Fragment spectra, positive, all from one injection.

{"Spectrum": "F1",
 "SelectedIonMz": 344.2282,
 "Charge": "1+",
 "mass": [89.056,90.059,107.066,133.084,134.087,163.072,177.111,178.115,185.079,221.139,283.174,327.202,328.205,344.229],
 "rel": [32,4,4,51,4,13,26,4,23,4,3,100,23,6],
 "label": ["","","","C6H13O3+ (*CCOCCOCCO)","","","C8H17O4+ (*CCOCCOCCOCCO)","","C9H13O4+ (C5H21NO4 lost)","","","C14H31O8+ (NH3 lost)","","precursor"]}
Assignment: Best structure, with high confidence: heptaethylene glycol, OCCOCCOCCOCCOCCOCCOCCO (C14H30O8, [M+NH4]+). Class: Organooxygen compounds. Estimated probability 0.95. Observed at 2.3 min.
Chance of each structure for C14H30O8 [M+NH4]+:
  heptaethylene glycol, OCCOCCOCCOCCOCCOCCOCCO, p=95%
  other, p=5%

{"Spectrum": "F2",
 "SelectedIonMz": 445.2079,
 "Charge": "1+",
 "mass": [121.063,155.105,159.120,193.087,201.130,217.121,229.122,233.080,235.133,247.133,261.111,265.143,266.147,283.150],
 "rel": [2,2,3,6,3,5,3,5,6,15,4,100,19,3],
 "label": ["","C9H15O2+","","C11H13O3+","","C14H17O2+","C15H17O2+","","C14H19O3+","C15H19O3+ (C6H14O7 lost)","","C15H21O4+ (C6H12O6 lost)","",""]}
Assignment: C21H32O10, [M+H]+: CC(C=CC1(O)C2(C)COC1(C)CC(OC1OC(CO)C(O)C(O)C1O)C2)=CC(=O)O or an isomer (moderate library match). Compound class: Lipids and lipid-like molecules > Prenol lipids. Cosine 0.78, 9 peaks. Observed at 2.4 min.

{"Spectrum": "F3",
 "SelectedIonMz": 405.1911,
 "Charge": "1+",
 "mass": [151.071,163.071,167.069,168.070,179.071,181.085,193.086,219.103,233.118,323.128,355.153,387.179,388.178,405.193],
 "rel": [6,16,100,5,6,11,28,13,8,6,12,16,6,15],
 "label": ["","","C9H11O3+","","C10H11O3+","C10H13O3+","C11H13O3+","","C14H17O3+ (C8H12O4 lost)","C20H19O4+ (C2H10O3 lost)","C21H23O5+ (CH6O2 lost)","C22H27O6+ (H2O lost)","","precursor"]}
Assignment: Ion formula C22H29O7+; adduct and structure open. Estimated probability 1.00. Observed at 2.7 min.

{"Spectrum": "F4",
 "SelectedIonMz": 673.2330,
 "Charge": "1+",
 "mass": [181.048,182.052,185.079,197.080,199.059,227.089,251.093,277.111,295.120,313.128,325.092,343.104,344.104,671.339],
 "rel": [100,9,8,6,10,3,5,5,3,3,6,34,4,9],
 "label": ["C9H9O4+","","C9H13O4+","C10H13O4+","C9H11O5+","","","","","","C15H17O8+","C15H19O9+","",""]}
Assignment: Ion C30H41O17+, likely [M+H]+ of C30H40O17; structure open. Class: Tannins. Estimated probability 0.97. Observed at 2.7 min.

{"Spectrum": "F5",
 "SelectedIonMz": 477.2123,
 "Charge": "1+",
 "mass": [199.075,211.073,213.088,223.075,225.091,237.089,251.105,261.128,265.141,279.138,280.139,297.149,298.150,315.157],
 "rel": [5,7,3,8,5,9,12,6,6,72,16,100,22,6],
 "label": ["C13H11O2+","C14H11O2+","","C15H11O2+","C15H13O2+","C16H13O2+","C17H15O2+","C19H17O+","C15H21O4+","C19H19O2+ (C6H14O7 lost)","","C19H21O3+ (C6H12O6 lost)","","C19H23O4+ (C6H10O5 lost)"]}
Assignment: Ion C25H33O9+, likely [M+H]+ of C25H32O9; structure open. Estimated probability 0.97. Observed at 2.9 min.

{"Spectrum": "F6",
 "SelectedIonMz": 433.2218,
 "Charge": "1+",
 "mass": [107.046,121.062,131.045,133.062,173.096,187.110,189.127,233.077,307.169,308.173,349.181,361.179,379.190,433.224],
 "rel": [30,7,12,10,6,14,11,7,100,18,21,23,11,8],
 "label": ["","","","","C12H13O+","C13H15O+","C13H17O+","C13H13O4+","C21H23O2+ (C3H10O5 lost)","","C23H25O3+ (CH8O4 lost)","C24H25O3+ (H8O4 lost)","C24H27O4+ (3 H2O lost)","precursor"]}
Assignment: Ion C24H33O7+, likely [M+H]+ of C24H32O7; structure open. Estimated probability 0.98. Observed at 3.0 min.

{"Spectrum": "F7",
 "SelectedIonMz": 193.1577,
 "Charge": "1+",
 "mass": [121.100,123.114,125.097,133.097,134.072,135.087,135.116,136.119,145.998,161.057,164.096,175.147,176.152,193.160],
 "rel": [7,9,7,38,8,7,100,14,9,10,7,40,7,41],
 "label": ["C9H13+ (C4H8O lost)","","C8H13O+ (C5H8 lost)","","","","C10H15+ (C3H6O lost)","","","","","C13H19+ (H2O lost)","",""]}
Assignment: Ion formula C13H21O+; adduct and structure open. Estimated probability 0.98. Observed at 3.3 min.
Chance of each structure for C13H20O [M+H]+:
  Ionone, CC(=O)C=CC1C(C)=CCCC1(C)C, p=44%
  1-(3-methyl-6-prop-1-en-2-ylcyclohex-2-en-1-yl)propan-2-one, C=C(C)C1CCC(C)=CC1CC(C)=O, p=5%
  other, p=51%

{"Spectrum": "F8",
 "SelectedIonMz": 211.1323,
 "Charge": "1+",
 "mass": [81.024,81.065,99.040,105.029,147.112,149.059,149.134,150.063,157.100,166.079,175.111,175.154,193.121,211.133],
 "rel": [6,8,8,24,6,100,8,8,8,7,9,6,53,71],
 "label": ["","","","","","C9H9O2+ (C3H10O lost)","","","C12H13+ (3 H2O lost)","","C12H15O+ (2 H2O lost)","","C12H17O2+ (H2O lost)","precursor"]}
Assignment: Ion formula C12H19O3+; adduct and structure open. Estimated probability 0.98. Observed at 3.5 min.

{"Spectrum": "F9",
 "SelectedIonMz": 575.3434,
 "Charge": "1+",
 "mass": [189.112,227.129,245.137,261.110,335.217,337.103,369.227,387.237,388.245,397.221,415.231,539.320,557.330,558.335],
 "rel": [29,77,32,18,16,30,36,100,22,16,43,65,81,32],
 "label": ["C9H17O4+","C12H19O4+","C12H21O5+","C15H17O4+","C20H31O4+","","C20H33O6+","C20H35O7+ (C9H16O4 lost)","","C21H33O7+ (C8H18O4 lost)","C21H35O8+ (C8H16O3 lost)","C29H47O9+ (2 H2O lost)","C29H49O10+ (H2O lost)",""]}
Assignment: Ion C29H51O11+, likely [M+H]+ of C29H50O11; structure open. Class: Glycerolipids. Estimated probability 0.93. Observed at 3.9 min.

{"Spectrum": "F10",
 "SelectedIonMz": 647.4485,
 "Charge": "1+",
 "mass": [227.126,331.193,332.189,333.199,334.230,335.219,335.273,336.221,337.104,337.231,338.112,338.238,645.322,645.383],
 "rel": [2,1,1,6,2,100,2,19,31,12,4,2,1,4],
 "label": ["","","","C18H30NaO4+","","","","","","C18H34NaO4+","","","",""]}
Assignment: Ion formula C36H64NaO8+; adduct and structure open. Estimated probability 0.98. Observed at 4.0 min.

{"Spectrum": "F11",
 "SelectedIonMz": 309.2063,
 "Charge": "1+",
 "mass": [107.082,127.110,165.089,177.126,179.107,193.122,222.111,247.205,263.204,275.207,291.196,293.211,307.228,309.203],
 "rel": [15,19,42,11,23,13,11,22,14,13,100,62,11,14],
 "label": ["","C8H15O+ (C10H14O3 lost)","C10H13O2+ (C8H16O2 lost)","C12H17O+ (C6H12O3 lost)","C11H15O2+ (C7H14O2 lost)","C12H17O2+ (C6H12O2 lost)","","C17H27O+ (CH2O3 lost)","","","C18H27O3+ (H2O lost)","","","precursor"]}
Assignment: Tentative composition C18H29O4+. Estimated probability 0.83. Observed at 4.4 min.

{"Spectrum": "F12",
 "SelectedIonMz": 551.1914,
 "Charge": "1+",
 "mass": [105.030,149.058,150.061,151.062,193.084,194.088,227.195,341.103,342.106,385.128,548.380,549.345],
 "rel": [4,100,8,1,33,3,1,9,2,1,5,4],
 "label": ["","C9H9O2+","","","C11H13O3+","","","C19H17O6+","","","",""]}
Assignment: Ion C30H31O10+, likely [M+H]+ of C30H30O10; structure open. Class: Benzene and substituted derivatives. Estimated probability 0.98. Observed at 4.5 min.
Chance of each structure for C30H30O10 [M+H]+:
  O=C(OCCOCCOC(=O)c1ccccc1C(=O)OCCOCCOC(=O)c1ccccc1)c1ccccc1 (in silico), p=22%
  other, p=78%

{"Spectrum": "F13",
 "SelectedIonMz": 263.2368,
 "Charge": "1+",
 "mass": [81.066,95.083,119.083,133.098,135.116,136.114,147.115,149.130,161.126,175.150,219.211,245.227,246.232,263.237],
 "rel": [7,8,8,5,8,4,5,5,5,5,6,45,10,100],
 "label": ["","","","","C10H15+ (C8H16O lost)","","C11H15+ (C7H16O lost)","C11H17+ (C7H14O lost)","","","C16H27+ (C2H4O lost)","C18H29+ (H2O lost)","","precursor"]}
Assignment: Ion formula C18H31O+; adduct and structure open. Estimated probability 0.99. Observed at 4.5 min.

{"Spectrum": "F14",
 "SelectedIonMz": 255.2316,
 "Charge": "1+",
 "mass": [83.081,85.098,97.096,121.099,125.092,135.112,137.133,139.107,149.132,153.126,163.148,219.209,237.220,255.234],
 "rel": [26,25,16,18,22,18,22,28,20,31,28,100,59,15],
 "label": ["","","","C9H13+ (C7H18O2 lost)","","","C10H17+ (C6H14O2 lost)","","","C10H17O+ (C6H14O lost)","","C16H27+ (2 H2O lost)","C16H29O+ (H2O lost)",""]}
Assignment: Ion formula C16H31O2+; adduct and structure open. Estimated probability 1.00. Observed at 5.2 min.

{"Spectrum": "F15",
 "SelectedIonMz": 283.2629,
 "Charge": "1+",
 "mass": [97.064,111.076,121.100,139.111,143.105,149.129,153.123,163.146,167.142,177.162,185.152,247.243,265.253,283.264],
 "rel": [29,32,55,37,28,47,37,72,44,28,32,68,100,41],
 "label": ["C6H9O+ (C12H26O lost)","","C9H13+ (C9H22O2 lost)","C9H15O+ (C9H20O lost)","C8H15O2+ (C10H20 lost)","","","","C11H19O+ (C7H16O lost)","","C11H21O2+ (C7H14 lost)","C18H31+ (2 H2O lost)","C18H33O+ (H2O lost)","precursor"]}
Assignment: Ion formula C18H35O2+; adduct and structure open. Estimated probability 1.00. Observed at 5.5 min.

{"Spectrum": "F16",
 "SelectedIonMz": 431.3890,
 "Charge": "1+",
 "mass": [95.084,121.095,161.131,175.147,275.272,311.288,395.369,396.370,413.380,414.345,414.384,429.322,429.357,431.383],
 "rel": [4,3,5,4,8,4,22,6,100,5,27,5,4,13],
 "label": ["","","C12H17+","","C20H35+ (C9H16O2 lost)","","C29H47+ (2 H2O lost)","","C29H49O+ (H2O lost)","","","","","precursor"]}
Assignment: Ion formula C29H51O2+; adduct and structure open. Estimated probability 0.94. Observed at 5.7 min.

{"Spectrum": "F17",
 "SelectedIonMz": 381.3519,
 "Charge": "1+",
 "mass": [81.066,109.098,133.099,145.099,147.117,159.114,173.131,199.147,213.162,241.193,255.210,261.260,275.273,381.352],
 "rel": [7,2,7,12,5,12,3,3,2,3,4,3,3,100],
 "label": ["","","C10H13+","C11H13+","C11H15+","","C13H17+","C15H19+ (C13H26 lost)","C16H21+ (C12H24 lost)","C18H25+ (C10H20 lost)","C19H27+ (C9H18 lost)","","C20H35+ (C8H10 lost)","precursor"]}
Assignment: Ion formula C28H45+; adduct and structure open. Class: Steroids and steroid derivatives. Estimated probability 0.97. Observed at 5.8 min.

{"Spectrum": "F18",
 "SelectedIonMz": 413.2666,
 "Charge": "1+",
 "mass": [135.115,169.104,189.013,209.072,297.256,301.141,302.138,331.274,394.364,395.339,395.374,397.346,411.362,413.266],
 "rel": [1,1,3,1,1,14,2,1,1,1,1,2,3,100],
 "label": ["","","C8H6NaO4+","","","C16H22NaO4+ (C8H16 lost)","","","","","","","","precursor"]}
Assignment: Ion formula C24H38NaO4+; adduct and structure open. Class: Benzene and substituted derivatives. Estimated probability 0.93. Observed at 5.9 min.
Chance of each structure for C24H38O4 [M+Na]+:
  Dioctyl Phthalate, CCCCCCCCOC(=O)c1ccccc1C(=O)OCCCCCCCC, p=23%
  Diisooctyl phthalate, CC(C)CCCCCOC(=O)c1ccccc1C(=O)OCCCCCC(C)C, p=6%
  other, p=71%

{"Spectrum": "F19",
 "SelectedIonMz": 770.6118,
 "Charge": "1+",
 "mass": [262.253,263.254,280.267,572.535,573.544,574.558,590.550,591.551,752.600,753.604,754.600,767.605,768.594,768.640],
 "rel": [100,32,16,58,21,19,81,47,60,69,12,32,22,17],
 "label": ["C18H32N+","","","C38H70NO2+ (C6H14O7 lost)","C35H73O5+ (C9H11NO4 lost)","C38H72NO2+ (C6H12O7 lost)","C38H72NO3+ (C6H12O6 lost)","C42H71O+ (C2H13NO8 lost)","C44H82NO8+ (H2O lost)","","","","",""]}
Assignment: Ion C44H84NO9+, likely [M+H]+ of C44H83NO9; structure open. Estimated probability 0.94. Observed at 6.9 min.

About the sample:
Species: Homo sapiens
Instrument: maXis
Clinical group: healthy
Material: skin
Dataset: DrugMetabolism
Keywords: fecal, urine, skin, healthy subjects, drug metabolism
